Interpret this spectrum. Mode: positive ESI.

{"id": 1, "z": "1+", "precursor_mz": 326.1591, "peaks": [[137.132, 60, "C10H17+"], [140.068, 63], [192.102, 851, "C11H14NO2+"], [205.261, 57], [223.121, 76], [224.127, 104, "C12H18NO3+"], [234.113, 120, "C13H16NO3+ (loss of C3H8O3)"], [294.133, 132, "C15H20NO5+ (loss of CH4O)"], [308.149, 97, "C16H22NO5+ (loss of H2O)"], [326.159, 999, "C16H24NO6+ precursor"]]}
Ion C16H24NO6+, likely [M+H]+ of C16H23NO6; structure open. Confidence 0.76. tR 0.5 min.
Candidates for C16H23NO6 [M+H]+, with the chance of each: 0.08 CCCC(=NCC(=O)O)C1=C(O)C(C(=O)OC)C(C)(C)CC1=O | 0.04 CCOC(=O)CC1(C(=O)OC)C(C(=O)OC)=C(C)N2CCCC21 | 0.88 not listed

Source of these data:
Sample origin: Mus musculus
MS platform: Q Exactive
Preparation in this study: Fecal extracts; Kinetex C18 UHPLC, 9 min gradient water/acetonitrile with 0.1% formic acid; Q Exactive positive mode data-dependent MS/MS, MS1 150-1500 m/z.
Method: C18 UHPLC, Q Exactive, positive mode
Run type: standard
Material: feces
Strain: C57BL/6N
Project: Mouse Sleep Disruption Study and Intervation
